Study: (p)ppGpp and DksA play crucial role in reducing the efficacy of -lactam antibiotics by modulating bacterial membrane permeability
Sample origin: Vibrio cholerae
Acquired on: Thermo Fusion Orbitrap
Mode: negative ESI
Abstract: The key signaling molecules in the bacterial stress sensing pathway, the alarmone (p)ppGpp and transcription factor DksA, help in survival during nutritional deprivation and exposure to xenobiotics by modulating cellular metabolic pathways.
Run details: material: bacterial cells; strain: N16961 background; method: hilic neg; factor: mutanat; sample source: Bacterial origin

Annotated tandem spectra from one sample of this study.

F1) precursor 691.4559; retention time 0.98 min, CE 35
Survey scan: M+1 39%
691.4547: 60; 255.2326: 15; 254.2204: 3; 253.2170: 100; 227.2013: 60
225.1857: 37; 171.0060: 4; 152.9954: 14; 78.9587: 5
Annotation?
[M-H]- of PG 14:0_16:1, C36H69O10P (rule-based lipid annotation). Double-bond positions are not determined.
Assigned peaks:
m/z 78.9587 O3P-
m/z 152.9954 C3H6O5P-
m/z 225.1857 C14H25O2-
m/z 227.2013 C14H27O2-
m/z 253.2170 C16H29O2-
m/z 255.2326 C16H31O2-
m/z 691.4547 C36H68O10P- precursor

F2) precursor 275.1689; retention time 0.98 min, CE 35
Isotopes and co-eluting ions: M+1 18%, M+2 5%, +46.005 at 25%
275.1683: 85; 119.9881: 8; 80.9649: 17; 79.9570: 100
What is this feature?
Ion C14H27O3S-, likely [M-H]- of C14H28O3S; structure open.
Structure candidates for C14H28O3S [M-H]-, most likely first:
tetradec-1-ene-1-sulfonic acid, CCCCCCCCCCCCC=CS(=O)(=O)O (0.44)
other (0.56)
Assigned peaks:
m/z 80.9649 HO3S-
m/z 275.1683 C14H27O3S- precursor

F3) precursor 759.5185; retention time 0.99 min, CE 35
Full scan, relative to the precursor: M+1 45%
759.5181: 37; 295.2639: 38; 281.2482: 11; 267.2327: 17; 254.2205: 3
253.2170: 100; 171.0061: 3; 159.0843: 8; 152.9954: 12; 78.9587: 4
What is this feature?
PG 16:1_19:1, C41H77O10P, [M-H]-; phosphatidylglycerol (or its isomer BMP) by its class-specific fragments. Chain lengths come from the fragments; sn-positions and double-bond positions are open.
Assigned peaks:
m/z 78.9587 O3P-
m/z 152.9954 C3H6O5P-
m/z 253.2170 C16H29O2-
m/z 267.2327 C17H31O2-
m/z 281.2482 C18H33O2-
m/z 295.2639 C19H35O2-
m/z 759.5181 C41H76O10P- precursor

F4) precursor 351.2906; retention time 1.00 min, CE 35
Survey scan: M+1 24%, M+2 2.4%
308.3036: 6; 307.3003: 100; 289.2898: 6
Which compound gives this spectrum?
Ion C22H39O3-, likely [M-H]- of C22H40O3; structure open.
Structure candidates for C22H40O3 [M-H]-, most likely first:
5-hexadecyl-5-hydroxy-3,4-dimethylfuran-2-one, CCCCCCCCCCCCCCCCC1(O)OC(=O)C(C)=C1C (0.12)
5-hexyl-4-hydroxy-2-undecyl-2,3-dihydropyran-6-one, CCCCCCCCCCCC1CC(O)=C(CCCCCC)C(=O)O1 (0.08)
other (0.80)
Assigned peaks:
m/z 289.2898 C21H37- (loss of CH2O3)
m/z 307.3003 C21H39O- (loss of CO2)

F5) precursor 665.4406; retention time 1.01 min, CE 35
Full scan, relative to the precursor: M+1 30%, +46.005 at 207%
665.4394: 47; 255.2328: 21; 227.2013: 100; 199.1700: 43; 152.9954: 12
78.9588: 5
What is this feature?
phosphatidylglycerol (or its isomer BMP); PG 14:0_14:0; C34H67O10P; [M-H]-. Branching and the place of the chain on the backbone are not determined.
Assigned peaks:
m/z 78.9588 O3P-
m/z 152.9954 C3H6O5P-
m/z 199.1700 C12H23O2-
m/z 227.2013 C14H27O2-
m/z 255.2328 C16H31O2-
m/z 665.4394 C34H66O10P- precursor

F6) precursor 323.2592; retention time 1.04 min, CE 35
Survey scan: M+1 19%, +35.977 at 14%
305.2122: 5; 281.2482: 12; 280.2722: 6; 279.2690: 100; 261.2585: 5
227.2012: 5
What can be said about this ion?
Ion C20H35O3-, likely [M-H]- of C20H36O3; structure open.
Assigned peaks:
m/z 227.2012 C14H27O2- (loss of C6H8O)
m/z 261.2585 C19H33- (loss of CH2O3)
m/z 279.2690 C19H35O- (loss of CO2)
m/z 281.2482 C18H33O2- (loss of C2H2O)

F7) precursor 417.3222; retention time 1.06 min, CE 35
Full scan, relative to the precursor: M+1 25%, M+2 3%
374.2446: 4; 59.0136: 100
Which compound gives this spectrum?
Ion formula C23H45O6-; adduct and structure open.
Assigned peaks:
m/z 59.0136 C2H3O2-

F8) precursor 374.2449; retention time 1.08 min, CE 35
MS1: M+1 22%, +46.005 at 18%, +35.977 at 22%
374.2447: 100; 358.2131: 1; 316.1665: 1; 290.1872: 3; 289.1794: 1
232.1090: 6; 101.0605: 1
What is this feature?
Ion formula C21H32N3O3-; adduct and structure open.
Assigned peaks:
m/z 101.0605 C5H9O2-
m/z 232.1090 C12H14N3O2-
m/z 289.1794 C18H25O3- (loss of C3H7N3)
m/z 290.1872 C16H24N3O2- (loss of C5H8O)
m/z 316.1665 C17H22N3O3- (loss of C4H10)
m/z 358.2131 C20H28N3O3- (loss of CH4)
m/z 374.2447 C21H32N3O3- precursor

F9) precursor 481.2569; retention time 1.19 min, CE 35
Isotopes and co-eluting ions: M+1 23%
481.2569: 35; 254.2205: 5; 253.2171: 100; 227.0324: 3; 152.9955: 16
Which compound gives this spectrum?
Fragments are those of a lysophosphatidylglycerol. Mass fits LPG 16:1, C22H43O9P, as [M-H]-.
Assigned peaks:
m/z 152.9955 C3H6O5P-
m/z 253.2171 C16H29O2-
m/z 481.2569 C22H42O9P- precursor

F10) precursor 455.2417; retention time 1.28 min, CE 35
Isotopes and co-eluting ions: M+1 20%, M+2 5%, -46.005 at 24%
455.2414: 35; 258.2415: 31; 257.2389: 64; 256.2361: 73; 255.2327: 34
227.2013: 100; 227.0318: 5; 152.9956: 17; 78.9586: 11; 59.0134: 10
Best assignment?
LPG 14:0, C20H41O9P, [M-H]-; lysophosphatidylglycerol by its class-specific fragments.
Assigned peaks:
m/z 59.0134 C2H3O2-
m/z 78.9586 O3P-
m/z 152.9956 C3H6O5P-
m/z 227.0318 C6H12O7P-
m/z 227.2013 C14H27O2-
m/z 455.2414 C20H40O9P- precursor

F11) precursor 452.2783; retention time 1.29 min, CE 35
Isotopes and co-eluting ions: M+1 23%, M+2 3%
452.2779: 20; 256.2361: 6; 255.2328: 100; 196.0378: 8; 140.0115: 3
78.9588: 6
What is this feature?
[M-H]- of LPE 16:0, C21H44NO7P (rule-based lipid annotation).
Assigned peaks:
m/z 78.9588 O3P-
m/z 196.0378 C5H11NO5P-
m/z 255.2328 C16H31O2-
m/z 452.2779 C21H43NO7P- precursor

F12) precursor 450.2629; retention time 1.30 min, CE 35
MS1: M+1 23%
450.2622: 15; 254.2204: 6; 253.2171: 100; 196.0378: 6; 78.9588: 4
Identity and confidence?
LPE 16:1, C21H42NO7P, [M-H]-; lysophosphatidylethanolamine by its class-specific fragments.
Assigned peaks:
m/z 78.9588 O3P-
m/z 196.0378 C5H11NO5P-
m/z 253.2171 C16H29O2-
m/z 450.2622 C21H41NO7P- precursor
